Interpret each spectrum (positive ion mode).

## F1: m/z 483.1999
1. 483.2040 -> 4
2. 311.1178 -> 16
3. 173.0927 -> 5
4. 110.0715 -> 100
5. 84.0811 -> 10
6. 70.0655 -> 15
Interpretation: C20H31N6O6S+; most likely C20H30N6O6S as [M+H]+. No structure assigned. Class: Carboxylic acids and derivatives. Retention 53 s.
Peak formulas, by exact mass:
- 70.0655: C4H8N+
- 84.0811: C5H10N+
- 110.0715: C5H8N3+
- 173.0927: C7H13N2O3+
- 311.1178: C13H19N4O3S+
- 483.2040: precursor
Chance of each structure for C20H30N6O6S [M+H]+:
- CSCCC(NC(C)=O)C(=O)NC(Cc1cnc[nH]1)C(=O)N1CCCC1C(=O)NCC(=O)O (in silico): 23%
- none of these: 77%

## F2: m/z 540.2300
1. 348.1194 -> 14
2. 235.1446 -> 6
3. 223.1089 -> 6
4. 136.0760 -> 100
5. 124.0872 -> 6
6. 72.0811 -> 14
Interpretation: C23H34N5O10+; most likely C23H33N5O10 as [M+H]+. No structure assigned. Class: Polypeptides. Retention 56 s.
Peak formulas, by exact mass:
- 72.0811: C4H10N+
- 124.0872: C6H10N3+
- 136.0760: C8H10NO+
- 223.1089: C11H15N2O3+
- 235.1446: C13H19N2O2+
- 348.1194: C16H18N3O6+
Chance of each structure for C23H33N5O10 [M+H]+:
- CC(C)C(NC(=O)C(Cc1ccc(O)cc1)NC(=O)C(CO)NC(=O)C(N)CC(=O)O)C(=O)NCC(=O)O (in silico): 16%
- none of these: 84%

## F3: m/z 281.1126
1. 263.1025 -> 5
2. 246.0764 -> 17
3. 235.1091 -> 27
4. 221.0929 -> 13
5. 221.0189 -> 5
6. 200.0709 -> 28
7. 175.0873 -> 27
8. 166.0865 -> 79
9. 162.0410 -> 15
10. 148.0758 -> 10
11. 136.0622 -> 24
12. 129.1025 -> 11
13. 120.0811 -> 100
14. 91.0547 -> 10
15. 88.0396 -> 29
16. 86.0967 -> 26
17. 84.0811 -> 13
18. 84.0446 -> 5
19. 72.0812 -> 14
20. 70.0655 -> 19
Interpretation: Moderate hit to Asp-Phe, NC(CC(=O)O)C(=O)NC(Cc1ccccc1)C(=O)O; C13H16N2O5 as [M+H]+. The formula is firmer than the structure. Compound class: Carboxylic acids and derivatives. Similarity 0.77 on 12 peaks. Retention 57 s.
Peak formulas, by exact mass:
- 88.0396: C3H6NO2+
- 91.0547: C7H7+
- 120.0811: C8H10N+
- 166.0865: C9H12NO2+
- 175.0873: C10H11N2O+
- 200.0709: C12H10NO2+
- 221.0929: C11H13N2O3+
- 235.1091: C12H15N2O3+
- 246.0764: C13H12NO4+
- 263.1025: C13H15N2O4+

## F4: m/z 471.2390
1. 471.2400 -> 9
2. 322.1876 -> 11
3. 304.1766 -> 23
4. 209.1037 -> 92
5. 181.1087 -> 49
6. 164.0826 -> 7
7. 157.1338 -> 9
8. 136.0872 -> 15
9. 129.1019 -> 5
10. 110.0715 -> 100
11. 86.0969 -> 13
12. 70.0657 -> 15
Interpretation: C20H35N6O5S+; most likely C20H34N6O5S as [M+H]+. No structure assigned. Class: Polypeptides. Retention 58 s.
Peak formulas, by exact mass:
- 70.0657: C4H8N+
- 86.0969: C5H12N+
- 110.0715: C5H8N3+
- 129.1019: C6H13N2O+
- 136.0872: C7H10N3+
- 157.1338: C8H17N2O+
- 164.0826: C8H10N3O+
- 181.1087: C8H13N4O+
- 209.1037: C9H13N4O2+
- 304.1766: C15H22N5O2+
- 322.1876: C15H24N5O3+
- 471.2400: precursor
Chance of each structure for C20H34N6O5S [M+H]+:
- CSCCC(NC(=O)C(CC(C)C)NC(=O)C(C)NC(=O)C(N)Cc1cnc[nH]1)C(=O)O (in silico): 10%
- CCC(C)C(NC(=O)C(C)NC(=O)C(N)Cc1cnc[nH]1)C(=O)NC(CCSC)C(=O)O (in silico): 5%
- none of these: 85%

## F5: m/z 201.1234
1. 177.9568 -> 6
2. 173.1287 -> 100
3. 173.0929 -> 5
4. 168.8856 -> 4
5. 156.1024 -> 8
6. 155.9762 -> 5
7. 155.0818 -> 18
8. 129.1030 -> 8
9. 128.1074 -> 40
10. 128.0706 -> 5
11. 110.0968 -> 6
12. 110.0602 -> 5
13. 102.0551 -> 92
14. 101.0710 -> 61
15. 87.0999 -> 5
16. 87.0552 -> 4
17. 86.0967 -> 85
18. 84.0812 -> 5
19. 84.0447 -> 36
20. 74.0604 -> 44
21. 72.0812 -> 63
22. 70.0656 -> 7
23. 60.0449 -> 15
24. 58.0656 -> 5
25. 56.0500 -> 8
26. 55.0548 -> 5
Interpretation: C9H17N2O3+; most likely C9H16N2O3 as [M+H]+. No structure assigned. Class: Carboxylic acids and derivatives. Retention 60 s.
Peak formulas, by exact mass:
- 55.0548: C4H7+
- 56.0500: C3H6N+
- 58.0656: C3H8N+
- 60.0449: C2H6NO+
- 70.0656: C4H8N+
- 72.0812: C4H10N+
- 74.0604: C3H8NO+
- 84.0447: C4H6NO+
- 84.0812: C5H10N+
- 86.0967: C5H12N+
- 87.0552: C3H7N2O+
- 101.0710: C4H9N2O+
- 102.0551: C4H8NO2+
- 110.0602: C6H8NO+
- 110.0968: C7H12N+
- 128.0706: C6H10NO2+
- 128.1074: C7H14NO+
- 129.1030: C6H13N2O+
- 155.0818: C7H11N2O2+
- 156.1024: C8H14NO2+
- 173.0929: C7H13N2O3+
- 173.1287: C8H17N2O2+
Chance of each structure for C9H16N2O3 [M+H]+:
- Cyclo-(Ile-Ser), CCC(C)C1NC(=O)C(CO)NC1=O: 29%
- CC(C)CC1N=C(O)C(CO)N=C1O: 19%
- none of these: 52%

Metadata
Species: Mus musculus
Instrument: Q Exactive
Method: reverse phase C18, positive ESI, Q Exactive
Extract: methanol-water (1:1)
Material: colon
Dataset: ABX 3D Mouse Plates 1-16
Accession: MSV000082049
